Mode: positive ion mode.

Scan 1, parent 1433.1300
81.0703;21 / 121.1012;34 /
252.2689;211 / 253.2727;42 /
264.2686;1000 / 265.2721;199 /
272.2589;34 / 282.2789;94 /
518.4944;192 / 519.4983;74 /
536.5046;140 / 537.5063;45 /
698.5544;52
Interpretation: Unknown. RT = 6.1 min

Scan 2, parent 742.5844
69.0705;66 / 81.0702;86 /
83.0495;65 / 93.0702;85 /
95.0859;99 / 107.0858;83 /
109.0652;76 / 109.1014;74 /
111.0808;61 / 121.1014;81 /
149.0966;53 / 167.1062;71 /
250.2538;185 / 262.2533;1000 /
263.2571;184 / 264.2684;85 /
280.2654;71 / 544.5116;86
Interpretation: C42H80NO9+; most likely C42H79NO9 as [M+H]+. No structure assigned. Class: Sphingolipids. Estimated probability 0.96. RT = 6.1 min.
Annotated peaks: 69.0705: C5H9+; 81.0702: C6H9+; 83.0495: C5H7O+; 93.0702: C7H9+; 95.0859: C7H11+; 107.0858: C8H11+; 109.0652: C7H9O+; 109.1014: C8H13+; 111.0808: C7H11O+; 121.1014: C9H13+; 149.0966: C10H13O+; 167.1062: C10H15O2+; 250.2538: C17H32N+; 262.2533: C18H32N+; 264.2684: C18H34N+; 280.2654: C18H34NO+; 544.5116: C36H66NO2+

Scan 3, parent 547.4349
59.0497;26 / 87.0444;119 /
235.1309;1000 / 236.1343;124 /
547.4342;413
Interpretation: Unassigned. RT = 6.3 min

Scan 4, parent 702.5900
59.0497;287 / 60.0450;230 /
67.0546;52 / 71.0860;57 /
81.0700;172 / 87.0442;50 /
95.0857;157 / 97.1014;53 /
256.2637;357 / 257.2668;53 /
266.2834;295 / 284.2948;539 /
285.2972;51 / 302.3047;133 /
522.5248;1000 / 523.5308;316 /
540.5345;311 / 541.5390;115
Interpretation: C40H80NO8+; most likely C40H79NO8 as [M+H]+. No structure assigned. Estimated probability 0.91. RT = 6.4 min.
Annotated peaks: 59.0497: C3H7O+; 60.0450: C2H6NO+; 67.0546: C5H7+; 71.0860: C5H11+; 81.0700: C6H9+; 87.0442: C4H7O2+; 95.0857: C7H11+; 97.1014: C7H13+; 256.2637: C16H34NO+; 266.2834: C18H36N+; 284.2948: C18H38NO+; 302.3047: C18H40NO2+; 522.5248: C34H68NO2+; 540.5345: C34H70NO3+

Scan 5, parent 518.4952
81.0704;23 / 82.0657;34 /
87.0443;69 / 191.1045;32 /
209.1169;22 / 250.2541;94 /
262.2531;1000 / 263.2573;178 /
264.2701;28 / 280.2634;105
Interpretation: C34H64NO2+; most likely C34H65NO3 as [M+H-H2O]+. No structure assigned. Estimated probability 0.98. RT = 6.5 min.
Annotated peaks: 87.0443: C4H7O2+; 250.2541: C17H32N+; 262.2531: C18H32N+; 280.2634: C18H34NO+

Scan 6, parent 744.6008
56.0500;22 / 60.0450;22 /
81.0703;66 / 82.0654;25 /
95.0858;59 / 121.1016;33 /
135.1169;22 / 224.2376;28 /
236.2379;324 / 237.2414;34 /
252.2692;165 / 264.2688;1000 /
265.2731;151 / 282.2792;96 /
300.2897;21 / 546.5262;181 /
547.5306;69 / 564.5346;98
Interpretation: C42H82NO9+; most likely C42H81NO9 as [M+H]+. No structure assigned. Estimated probability 0.99. RT = 6.6 min.
Annotated peaks: 81.0703: C6H9+; 95.0858: C7H11+; 236.2379: C16H30N+; 252.2692: C17H34N+; 264.2688: C18H34N+; 282.2792: C18H36NO+; 546.5262: C36H68NO2+; 564.5346: C36H70NO3+

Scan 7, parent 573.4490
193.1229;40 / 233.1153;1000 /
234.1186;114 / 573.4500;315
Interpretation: No annotation. RT = 6.6 min

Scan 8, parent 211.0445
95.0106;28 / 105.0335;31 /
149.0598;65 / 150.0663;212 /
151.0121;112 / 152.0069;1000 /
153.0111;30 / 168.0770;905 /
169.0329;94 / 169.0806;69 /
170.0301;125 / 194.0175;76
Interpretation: Unknown. RT = 6.8 min

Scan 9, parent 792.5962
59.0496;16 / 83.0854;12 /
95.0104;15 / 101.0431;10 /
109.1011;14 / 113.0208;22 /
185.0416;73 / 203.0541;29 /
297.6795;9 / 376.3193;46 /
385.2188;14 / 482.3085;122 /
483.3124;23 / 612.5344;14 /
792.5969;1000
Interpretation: C44H83NNaO9+; most likely C44H83NO9 as [M+Na]+. No structure assigned. Estimated probability 0.91. RT = 6.8 min.
Annotated peaks: 59.0496: C3H7O+; 83.0854: C6H11+; 95.0104: C3H4NaO2+; 109.1011: C8H13+; 113.0208: C3H6NaO3+; 185.0416: C6H10NaO5+; 203.0541: C8H11O6+; 482.3085: C24H45NNaO7+; 612.5344: C38H71NNaO3+; 792.5969: C44H83NNaO9+ precursor

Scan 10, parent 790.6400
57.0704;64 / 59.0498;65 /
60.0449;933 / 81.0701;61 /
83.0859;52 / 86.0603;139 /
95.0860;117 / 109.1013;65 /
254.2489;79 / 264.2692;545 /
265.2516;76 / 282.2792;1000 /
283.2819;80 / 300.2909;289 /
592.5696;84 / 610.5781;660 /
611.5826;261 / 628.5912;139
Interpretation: C44H88NO10+; most likely C44H87NO10 as [M+H]+. No structure assigned. Estimated probability 0.97. RT = 6.9 min.
Annotated peaks: 57.0704: C4H9+; 59.0498: C3H7O+; 60.0449: C2H6NO+; 81.0701: C6H9+; 83.0859: C6H11+; 86.0603: C4H8NO+; 95.0860: C7H11+; 109.1013: C8H13+; 254.2489: C16H32NO+; 264.2692: C18H34N+; 265.2516: C18H33O+; 282.2792: C18H36NO+; 300.2909: C18H38NO2+; 592.5696: C38H74NO3+; 610.5781: C38H76NO4+; 628.5912: C38H78NO5+

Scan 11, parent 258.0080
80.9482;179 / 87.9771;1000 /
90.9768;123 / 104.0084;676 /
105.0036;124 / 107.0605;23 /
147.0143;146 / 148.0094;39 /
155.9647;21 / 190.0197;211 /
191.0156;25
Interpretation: Unassigned. RT = 6.9 min

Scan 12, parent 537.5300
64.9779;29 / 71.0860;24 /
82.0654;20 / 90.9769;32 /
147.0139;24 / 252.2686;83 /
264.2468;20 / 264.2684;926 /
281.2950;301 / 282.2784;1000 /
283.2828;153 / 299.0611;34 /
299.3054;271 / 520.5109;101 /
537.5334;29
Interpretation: No annotation. RT = 7.1 min

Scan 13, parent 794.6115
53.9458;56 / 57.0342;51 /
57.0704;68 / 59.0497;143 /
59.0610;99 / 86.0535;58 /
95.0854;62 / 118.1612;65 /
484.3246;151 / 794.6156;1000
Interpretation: Lipid HexCer 38:1;O3 (C44H85NO9, [M+Na]+); chains and positions are not fixed. This ion alone may not settle the call. Estimated probability 0.90. RT = 7.2 min.
Annotated peaks: 57.0342: C3H5O+; 57.0704: C4H9+; 59.0497: C3H7O+; 95.0854: C7H11+; 794.6156: C44H85NNaO9+ precursor

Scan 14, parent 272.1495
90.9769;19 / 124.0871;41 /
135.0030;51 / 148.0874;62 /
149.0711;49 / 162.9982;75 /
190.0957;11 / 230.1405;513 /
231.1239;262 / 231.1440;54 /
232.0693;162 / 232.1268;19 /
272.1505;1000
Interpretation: Unknown. RT = 7.4 min

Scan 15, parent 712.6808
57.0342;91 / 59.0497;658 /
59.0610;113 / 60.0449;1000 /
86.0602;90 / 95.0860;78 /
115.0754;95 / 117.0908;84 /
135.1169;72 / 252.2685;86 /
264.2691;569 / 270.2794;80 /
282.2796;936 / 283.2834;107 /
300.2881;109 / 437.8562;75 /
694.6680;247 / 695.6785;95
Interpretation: The ion is C44H90NO5+. Class: Sphingolipids. Estimated probability 0.99. RT = 7.6 min.
Annotated peaks: 57.0342: C3H5O+; 59.0497: C3H7O+; 60.0449: C2H6NO+; 86.0602: C4H8NO+; 95.0860: C7H11+; 115.0754: C6H11O2+; 117.0908: C6H13O2+; 135.1169: C10H15+; 252.2685: C17H34N+; 264.2691: C18H34N+; 270.2794: C17H36NO+; 282.2796: C18H36NO+; 694.6680: C44H88NO4+ (H2O lost)

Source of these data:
Sample origin: Homo sapiens
Mass spectrometer: Q Exactive
Study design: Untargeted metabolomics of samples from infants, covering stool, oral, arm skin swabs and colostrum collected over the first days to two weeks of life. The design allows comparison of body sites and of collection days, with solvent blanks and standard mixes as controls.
Material: feces
Method: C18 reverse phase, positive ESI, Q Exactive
Time: day 3
Extract: ethanol-water (9:1)
